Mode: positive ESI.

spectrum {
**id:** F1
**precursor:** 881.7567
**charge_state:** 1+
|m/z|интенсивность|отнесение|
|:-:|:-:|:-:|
|95.0853|1|C7H11+|
|97.9712|1||
|97.9752|2||
|109.1009|1|C8H13+|
|121.1009|1|C9H13+|
|265.2516|1|C18H33O+|
|577.5184|4|C37H69O4+|
|579.5248|1||
|580.5269|1||
|581.5329|1||
|599.5002|4||
|603.5340|2|C39H71O4+|
|625.5156|3|C39H70NaO4+|
|881.7558|100|C55H102NaO6+ (precursor)|
}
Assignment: C55H102NaO6+; most likely C55H102O6 as [M+Na]+. No structure assigned. Likely class: Glycerolipids. Retention 12.9 min. Energy setting: 35.

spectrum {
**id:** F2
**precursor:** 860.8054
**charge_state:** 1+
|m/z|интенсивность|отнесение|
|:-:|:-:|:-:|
|95.0852|5|C7H11+|
|97.1009|3||
|109.1008|3||
|121.1007|4||
|133.0856|11||
|135.1165|5|C10H15+|
|149.1320|2||
|177.1118|4||
|240.2680|4|C16H34N+|
|265.2522|6|C18H33O+|
|575.5024|15|C37H67O4+|
|577.5184|27|C37H69O4+|
|603.5340|100|C39H71O4+|
|843.6401|4||
}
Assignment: C55H106NO5+; most likely C55H102O5 as [M+NH4]+. No structure assigned. Likely class: Glycerolipids. Retention 13.5 min. Energy setting: 35.

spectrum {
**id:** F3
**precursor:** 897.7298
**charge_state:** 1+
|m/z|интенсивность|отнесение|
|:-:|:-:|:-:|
|95.1131|2||
|104.8753|2||
|116.1181|2||
|118.9156|3||
|178.9902|3||
|203.0682|5|C7H16KO4+|
|339.8498|5||
|451.3546|10||
|451.8062|5||
|469.3653|100||
|508.6858|4||
|769.6695|6|C50H89O5+|
}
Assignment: Tentative composition C55H102KO6+. Retention 12.8 min. Energy setting: 35.

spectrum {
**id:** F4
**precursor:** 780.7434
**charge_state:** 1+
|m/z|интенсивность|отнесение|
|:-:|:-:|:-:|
|85.1010|13|C6H13+|
|95.0852|9|C7H11+|
|481.4613|77|C31H61O3+|
|495.4424|14||
|507.4771|55|C33H63O3+|
|509.4921|58|C33H65O3+|
|521.4564|39||
|535.4635|6||
|535.5079|100|C35H67O3+|
|537.5242|22|C35H69O3+|
|563.5391|80|C37H71O3+|
|600.9919|5||
|603.8307|6||
|671.9716|6||
}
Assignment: C49H98NO5+; most likely C49H94O5 as [M+NH4]+. No structure assigned. Likely class: Glycerolipids. Retention 12.7 min. Energy setting: 35.

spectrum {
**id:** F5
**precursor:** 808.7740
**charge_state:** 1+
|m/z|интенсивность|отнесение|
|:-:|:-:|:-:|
|95.0852|6|C7H11+|
|97.1008|5|C7H13+|
|109.1009|4||
|111.1165|3||
|123.1165|2||
|509.4929|70|C33H65O3+|
|521.4561|9||
|523.4723|14|C33H63O4+|
|535.5085|94|C35H67O3+|
|537.5240|51|C35H69O3+|
|549.4876|25||
|563.5395|100|C37H71O3+|
|565.5548|6|C37H73O3+|
|591.5704|11|C39H75O3+|
}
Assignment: C51H102NO5+; most likely C51H98O5 as [M+NH4]+. No structure assigned. Likely class: Glycerolipids. Retention 13.2 min. Energy setting: 35.

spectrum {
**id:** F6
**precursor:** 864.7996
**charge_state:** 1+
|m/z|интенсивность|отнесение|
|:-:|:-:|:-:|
|95.0853|14|C7H11+|
|97.1009|5|C7H13+|
|109.1009|8|C8H13+|
|121.1009|4|C9H13+|
|123.1165|4|C9H15+|
|135.1165|3||
|265.2522|4|C18H33O+|
|551.5032|6|C35H67O4+|
|563.5031|33|C36H67O4+|
|565.5184|95|C36H69O4+|
|577.5185|82|C37H69O4+|
|579.5337|7|C37H71O4+|
|591.5341|100|C38H71O4+|
|605.5499|21|C39H73O4+|
}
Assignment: Level 3: TG 51:1 | C54H102O6 | [M+NH4]+. Retention 13.1 min. Energy setting: 35.

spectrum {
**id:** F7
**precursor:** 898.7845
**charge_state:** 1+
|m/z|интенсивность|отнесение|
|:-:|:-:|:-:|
|95.0854|7|C7H11+|
|107.0850|3|C8H11+|
|109.1012|6|C8H13+|
|121.1007|5|C9H13+|
|263.2371|5|C18H31O+|
|368.1058|7||
|408.9072|6||
|489.2760|6||
|491.1309|6||
|599.5024|34|C39H67O4+|
|601.5179|54|C39H69O4+|
|603.5375|6||
|656.6413|6||
|898.7785|100|C57H104NO6+ (precursor)|
}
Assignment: C57H104NO6+; most likely C57H100O6 as [M+NH4]+. No structure assigned. Likely class: Glycerolipids. Retention 13.1 min. Energy setting: 35.

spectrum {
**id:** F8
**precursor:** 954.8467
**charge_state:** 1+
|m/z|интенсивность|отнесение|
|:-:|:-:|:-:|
|95.0853|14|C7H11+|
|105.0697|9|C8H9+|
|109.1009|7|C8H13+|
|119.0852|8|C9H11+|
|121.1010|8|C9H13+|
|135.1166|8|C10H15+|
|203.1793|7|C15H23+|
|297.2573|8|C22H33+|
|315.2679|24|C22H35O+|
|339.2892|7|C21H39O3+|
|605.5496|100|C39H73O4+|
|653.5496|80|C43H73O4+|
|655.5650|72|C43H75O4+|
|937.8201|9|C61H109O6+ (NH3 lost)|
}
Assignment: triacylglycerol; TG 58:5; C61H108O6; [M+NH4]+. Only the total of carbons and double bonds is known. Retention 13.1 min. Energy setting: 35.

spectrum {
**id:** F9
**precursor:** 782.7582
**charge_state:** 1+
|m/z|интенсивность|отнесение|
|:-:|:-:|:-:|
|85.1009|9|C6H13+|
|95.0852|4||
|342.0757|3||
|379.8611|3||
|439.3319|3||
|495.4437|7||
|509.4516|6||
|509.4926|91|C33H65O3+|
|523.4717|20||
|537.5237|100|C35H69O3+|
|565.5560|6|C37H73O3+|
|566.5367|3||
|650.6835|3||
|657.2994|3||
}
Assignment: C49H100NO5+; most likely C49H96O5 as [M+NH4]+. No structure assigned. Likely class: Glycerolipids. Retention 13.2 min. Energy setting: 35.

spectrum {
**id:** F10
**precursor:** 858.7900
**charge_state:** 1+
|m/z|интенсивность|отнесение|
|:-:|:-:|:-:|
|93.0695|2||
|95.0852|7|C7H11+|
|97.1009|2||
|109.1008|4||
|121.1007|3||
|123.1163|3||
|133.0854|5||
|135.1165|3||
|177.1116|3||
|240.2681|4||
|573.4876|8|C37H65O4+|
|575.5027|28|C37H67O4+|
|601.5183|100|C39H69O4+|
}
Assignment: C55H104NO5+; most likely C55H100O5 as [M+NH4]+. No structure assigned. Likely class: Glycerolipids. Retention 13.1 min. Energy setting: 35.

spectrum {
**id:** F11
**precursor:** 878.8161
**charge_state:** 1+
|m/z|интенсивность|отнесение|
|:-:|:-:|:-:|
|95.0853|16|C7H11+|
|97.1009|7|C7H13+|
|109.1009|10|C8H13+|
|111.1165|3||
|121.1010|5|C9H13+|
|123.1166|4|C9H15+|
|135.1166|6|C10H15+|
|149.1322|3||
|239.2365|3||
|247.2419|3||
|265.2525|6|C18H33O+|
|577.5187|100|C37H69O4+|
|579.5344|81|C37H71O4+|
|605.5502|97|C39H73O4+|
}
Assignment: Level 3: TG 52:1 | C55H104O6 | [M+NH4]+. Retention 13.4 min. Energy setting: 35.

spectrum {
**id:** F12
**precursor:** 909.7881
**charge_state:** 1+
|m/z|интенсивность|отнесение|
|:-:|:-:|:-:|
|95.0853|1|C7H11+|
|101.0857|1||
|101.0899|2||
|265.2528|1|C18H33O+|
|603.5341|2|C39H71O4+|
|605.5500|3|C39H73O4+|
|608.5598|1||
|625.5163|3|C39H70NaO4+|
|627.5311|5||
|909.7867|100|C57H106NaO6+ (precursor)|
}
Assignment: C57H106NaO6+; most likely C57H106O6 as [M+Na]+. No structure assigned. Likely class: Glycerolipids. Retention 13.4 min. Energy setting: 35.

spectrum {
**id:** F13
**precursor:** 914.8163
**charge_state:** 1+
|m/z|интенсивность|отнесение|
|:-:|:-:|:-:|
|93.0696|4||
|95.0852|13|C7H11+|
|97.1008|5|C7H13+|
|109.1008|8|C8H13+|
|121.1008|6|C9H13+|
|135.1165|6|C10H15+|
|149.1321|5|C11H17+|
|263.2367|5|C18H31O+|
|601.5187|86|C39H69O4+|
|603.5345|10|C39H71O4+|
|615.5342|100|C40H71O4+|
|617.5499|84|C40H73O4+|
|629.5483|4|C41H73O4+|
|897.7885|5|C58H105O6+ (NH3 lost)|
}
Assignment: triacylglycerol; TG 55:4; C58H104O6; [M+NH4]+. Retention 12.7 min. Energy setting: 35.

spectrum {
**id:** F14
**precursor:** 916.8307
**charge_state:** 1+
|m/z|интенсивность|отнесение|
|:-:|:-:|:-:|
|95.0852|7|C7H11+|
|97.1008|4||
|109.1008|4|C8H13+|
|121.1008|5|C9H13+|
|135.1164|4||
|265.2521|4|C18H33O+|
|589.5175|6|C38H69O4+|
|601.5192|6|C39H69O4+|
|603.5340|52|C39H71O4+|
|615.5341|4|C40H71O4+|
|617.5496|100|C40H73O4+|
|619.5651|11|C40H75O4+|
|629.5501|4||
|631.5643|3||
}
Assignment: Level 3: TG 55:3 | C58H106O6 | [M+NH4]+. Retention 13.2 min. Energy setting: 35.

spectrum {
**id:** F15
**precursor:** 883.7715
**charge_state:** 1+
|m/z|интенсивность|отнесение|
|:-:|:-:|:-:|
|95.0852|1|C7H11+|
|577.5179|2|C37H69O4+|
|579.5341|2|C37H71O4+|
|599.5013|3|C37H68NaO4+|
|601.5166|2||
|605.5507|2|C39H73O4+|
|627.5319|2|C39H72NaO4+|
|883.7716|100|C55H104NaO6+ (precursor)|
}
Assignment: C55H104NaO6+; most likely C55H104O6 as [M+Na]+. No structure assigned. Likely class: Glycerolipids. Retention 13.4 min. Energy setting: 35.

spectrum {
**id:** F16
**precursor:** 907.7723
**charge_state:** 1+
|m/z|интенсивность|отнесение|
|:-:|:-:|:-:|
|95.0852|1|C7H11+|
|100.8617|1||
|100.8660|2||
|135.1166|1|C10H15+|
|265.2520|1|C18H33O+|
|601.5192|1|C39H69O4+|
|603.5338|3|C39H71O4+|
|605.5488|1||
|607.5498|1||
|623.5008|2|C39H68NaO4+|
|625.5156|4||
|627.5318|1||
|907.7712|100|C57H104NaO6+ (precursor)|
}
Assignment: Tentative composition C57H104NaO6+. Retention 13.0 min. Energy setting: 35.

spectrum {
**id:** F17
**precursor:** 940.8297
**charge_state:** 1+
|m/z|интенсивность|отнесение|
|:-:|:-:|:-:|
|95.0851|28|C7H11+|
|104.9679|23||
|109.1009|26|C8H13+|
|203.9218|28||
|236.1729|30||
|314.7679|32||
|341.2275|33||
|591.5268|36||
|617.5496|40|C40H73O4+|
|627.5347|70|C41H71O4+|
|641.5497|89|C42H73O4+|
|643.5661|100|C42H75O4+|
|700.4995|37||
}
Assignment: Level 3: TG 57:5 | C60H106O6 | [M+NH4]+. Retention 12.7 min. Energy setting: 35.

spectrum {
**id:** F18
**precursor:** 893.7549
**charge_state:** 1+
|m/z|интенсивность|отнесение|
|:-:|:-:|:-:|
|95.0854|1|C7H11+|
|109.1010|1|C8H13+|
|121.1010|1|C9H13+|
|149.1323|1|C11H17+|
|589.5181|2|C38H69O4+|
|591.5344|1|C38H71O4+|
|601.5179|1|C39H69O4+|
|603.5313|1||
|611.4999|3||
|613.5155|1||
|623.5012|2|C39H68NaO4+|
|625.5164|1||
|893.7550|100|C56H102NaO6+ (precursor)|
}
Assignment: C56H102NaO6+; most likely C56H102O6 as [M+Na]+. No structure assigned. Likely class: Glycerolipids. Retention 12.7 min. Energy setting: 35.

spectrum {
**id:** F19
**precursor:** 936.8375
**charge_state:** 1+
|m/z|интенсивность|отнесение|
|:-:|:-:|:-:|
|95.0853|12|C7H11+|
|97.1010|18|C7H13+|
|98.9116|8||
|131.9469|11||
|133.0855|26||
|256.2439|16||
|374.9653|15||
|589.5552|100|C39H73O3+|
|611.2292|16||
|637.5540|30|C43H73O3+|
|651.5365|35||
|797.7130|17||
}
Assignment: Tentative composition C61H110NO5+. Retention 13.0 min. Energy setting: 35.

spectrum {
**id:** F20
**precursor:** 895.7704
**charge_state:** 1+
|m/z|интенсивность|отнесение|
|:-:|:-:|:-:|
|95.0852|1|C7H11+|
|109.1009|1|C8H13+|
|591.5342|3|C38H71O4+|
|603.5336|1|C39H71O4+|
|613.5164|3||
|617.5470|1||
|625.5159|2|C39H70NaO4+|
|895.7708|100|C56H104NaO6+ (precursor)|
}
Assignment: C56H104NaO6+; most likely C56H104O6 as [M+Na]+. No structure assigned. Likely class: Glycerolipids. Retention 13.1 min. Energy setting: 35.

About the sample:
Mass spectrometer: Obitrap ID-X Tribrid
Study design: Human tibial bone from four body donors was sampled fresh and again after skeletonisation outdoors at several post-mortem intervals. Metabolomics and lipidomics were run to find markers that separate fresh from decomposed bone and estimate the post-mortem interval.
Run type: pooled QC
Method: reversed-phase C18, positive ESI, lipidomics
Sample metadata: material: Bone
Title: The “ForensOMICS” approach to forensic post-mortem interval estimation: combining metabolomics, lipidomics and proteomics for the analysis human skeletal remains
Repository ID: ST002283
